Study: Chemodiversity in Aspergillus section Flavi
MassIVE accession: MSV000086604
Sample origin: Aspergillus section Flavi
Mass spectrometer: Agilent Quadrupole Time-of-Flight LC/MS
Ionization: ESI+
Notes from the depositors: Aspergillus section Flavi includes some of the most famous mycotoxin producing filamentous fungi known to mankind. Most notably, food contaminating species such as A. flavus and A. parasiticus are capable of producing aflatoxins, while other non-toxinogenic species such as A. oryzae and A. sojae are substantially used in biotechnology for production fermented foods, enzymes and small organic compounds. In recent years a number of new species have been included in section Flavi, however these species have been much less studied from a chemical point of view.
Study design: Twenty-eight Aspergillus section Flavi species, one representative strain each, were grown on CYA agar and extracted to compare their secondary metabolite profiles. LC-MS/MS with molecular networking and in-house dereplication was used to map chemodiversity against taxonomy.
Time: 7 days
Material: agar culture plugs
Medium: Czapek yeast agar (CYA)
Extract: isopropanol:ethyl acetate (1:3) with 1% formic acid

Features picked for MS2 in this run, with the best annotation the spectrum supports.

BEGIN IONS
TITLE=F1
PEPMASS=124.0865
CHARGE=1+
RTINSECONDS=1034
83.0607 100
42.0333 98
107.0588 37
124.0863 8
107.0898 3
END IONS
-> The ion is C6H10N3+.
Annotated peaks: 124.0863 precursor | 83.0607 C4H7N2+ (C2H3N lost) | 42.0333 C2H4N+ (C4H6N2 lost)

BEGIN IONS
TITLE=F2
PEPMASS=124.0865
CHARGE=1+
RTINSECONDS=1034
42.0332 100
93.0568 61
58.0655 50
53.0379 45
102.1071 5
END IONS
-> Ion C6H10N3+, likely [M+H]+ of C6H9N3; structure open.
Annotated peaks: 58.0655 C3H8N+ (C3H2N2 lost) | 53.0379 C4H5+ (C2H5N3 lost) | 42.0332 C2H4N+ (C4H6N2 lost)
Possible structures for C6H9N3 [M+H]+ (probability): 0.12 5-methyl-4,6-dihydro-3H-pyrrolo[3,4-c]pyrazole, CN1CC2=C(C1)N=NC2 | 0.05 pyridin-2-ylmethylhydrazine, NNCc1ccccn1 | 0.05 1,3,5-triazatetracyclo[3.3.1.03,9.07,9]nonane, C1C2CN3CN4CN1C234 | 0.78 something else

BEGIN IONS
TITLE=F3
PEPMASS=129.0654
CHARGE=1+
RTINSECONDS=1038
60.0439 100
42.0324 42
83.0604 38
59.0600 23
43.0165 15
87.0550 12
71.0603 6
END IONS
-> The ion is C5H9N2O2+.
Annotated peaks: 87.0550 C3H7N2O+ (C2H2O lost) | 83.0604 C4H7N2+ (CH2O2 lost) | 71.0603 C3H7N2+ (C2H2O2 lost) | 60.0439 C2H6NO+ (C3H3NO lost) | 59.0600 C2H7N2+ (C3H2O2 lost)

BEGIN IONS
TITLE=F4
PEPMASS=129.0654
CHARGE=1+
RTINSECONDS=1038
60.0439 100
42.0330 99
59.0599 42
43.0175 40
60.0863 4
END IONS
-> The ion is C5H9N2O2+.
Annotated peaks: 60.0439 C2H6NO+ (C3H3NO lost) | 59.0599 C2H7N2+ (C3H2O2 lost) | 43.0175 C2H3O+ (C3H6N2O lost) | 42.0330 C2H4N+ (C3H5NO2 lost)

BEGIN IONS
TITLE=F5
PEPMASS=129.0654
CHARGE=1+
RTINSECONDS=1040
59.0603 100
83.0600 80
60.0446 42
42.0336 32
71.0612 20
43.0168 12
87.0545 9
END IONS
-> The ion is C5H9N2O2+.
Annotated peaks: 87.0545 C3H7N2O+ (C2H2O lost) | 83.0600 C4H7N2+ (CH2O2 lost) | 71.0612 C3H7N2+ (C2H2O2 lost) | 60.0446 C2H6NO+ (C3H3NO lost) | 59.0603 C2H7N2+ (C3H2O2 lost) | 43.0168 C2H3O+ (C3H6N2O lost) | 42.0336 C2H4N+ (C3H5NO2 lost)

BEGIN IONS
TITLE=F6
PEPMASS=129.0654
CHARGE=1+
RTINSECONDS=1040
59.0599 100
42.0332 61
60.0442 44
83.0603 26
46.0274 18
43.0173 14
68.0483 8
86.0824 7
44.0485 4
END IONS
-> The ion is C5H9N2O2+.
Annotated peaks: 83.0603 C4H7N2+ (CH2O2 lost) | 68.0483 C4H6N+ (CH3NO2 lost) | 60.0442 C2H6NO+ (C3H3NO lost) | 59.0599 C2H7N2+ (C3H2O2 lost) | 43.0173 C2H3O+ (C3H6N2O lost) | 42.0332 C2H4N+ (C3H5NO2 lost)

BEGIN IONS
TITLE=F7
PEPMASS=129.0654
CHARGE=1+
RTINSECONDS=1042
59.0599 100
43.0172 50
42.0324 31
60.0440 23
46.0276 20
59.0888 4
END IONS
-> The ion is C5H9N2O2+.
Annotated peaks: 60.0440 C2H6NO+ (C3H3NO lost) | 59.0599 C2H7N2+ (C3H2O2 lost) | 46.0276 CH4NO+ (C4H5NO lost) | 43.0172 C2H3O+ (C3H6N2O lost)

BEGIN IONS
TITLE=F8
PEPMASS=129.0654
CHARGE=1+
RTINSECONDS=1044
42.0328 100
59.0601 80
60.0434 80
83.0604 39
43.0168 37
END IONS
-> The ion is C5H9N2O2+.
Annotated peaks: 83.0604 C4H7N2+ (CH2O2 lost) | 60.0434 C2H6NO+ (C3H3NO lost) | 59.0601 C2H7N2+ (C3H2O2 lost) | 43.0168 C2H3O+ (C3H6N2O lost) | 42.0328 C2H4N+ (C3H5NO2 lost)

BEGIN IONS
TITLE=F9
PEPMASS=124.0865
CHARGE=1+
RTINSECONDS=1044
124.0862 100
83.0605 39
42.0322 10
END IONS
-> The ion is C6H10N3+.
Annotated peaks: 124.0862 precursor | 83.0605 C4H7N2+ (C2H3N lost)

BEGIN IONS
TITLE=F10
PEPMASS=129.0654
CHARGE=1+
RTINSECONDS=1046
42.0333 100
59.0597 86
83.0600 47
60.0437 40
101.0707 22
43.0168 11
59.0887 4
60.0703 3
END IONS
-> The ion is C5H9N2O2+.
Annotated peaks: 101.0707 C4H9N2O+ (CO lost) | 83.0600 C4H7N2+ (CH2O2 lost) | 60.0437 C2H6NO+ (C3H3NO lost) | 59.0597 C2H7N2+ (C3H2O2 lost) | 43.0168 C2H3O+ (C3H6N2O lost) | 42.0333 C2H4N+ (C3H5NO2 lost)

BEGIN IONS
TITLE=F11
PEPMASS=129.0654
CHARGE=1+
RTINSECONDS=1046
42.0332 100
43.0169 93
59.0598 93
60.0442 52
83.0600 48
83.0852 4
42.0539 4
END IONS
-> The ion is C5H9N2O2+.
Annotated peaks: 83.0600 C4H7N2+ (CH2O2 lost) | 60.0442 C2H6NO+ (C3H3NO lost) | 59.0598 C2H7N2+ (C3H2O2 lost) | 43.0169 C2H3O+ (C3H6N2O lost) | 42.0332 C2H4N+ (C3H5NO2 lost)

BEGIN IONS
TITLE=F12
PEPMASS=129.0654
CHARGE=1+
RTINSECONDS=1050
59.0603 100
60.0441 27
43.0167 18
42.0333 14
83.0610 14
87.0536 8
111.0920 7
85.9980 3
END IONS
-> The ion is C5H9N2O2+.
Annotated peaks: 83.0610 C4H7N2+ (CH2O2 lost) | 60.0441 C2H6NO+ (C3H3NO lost) | 59.0603 C2H7N2+ (C3H2O2 lost) | 43.0167 C2H3O+ (C3H6N2O lost) | 42.0333 C2H4N+ (C3H5NO2 lost)
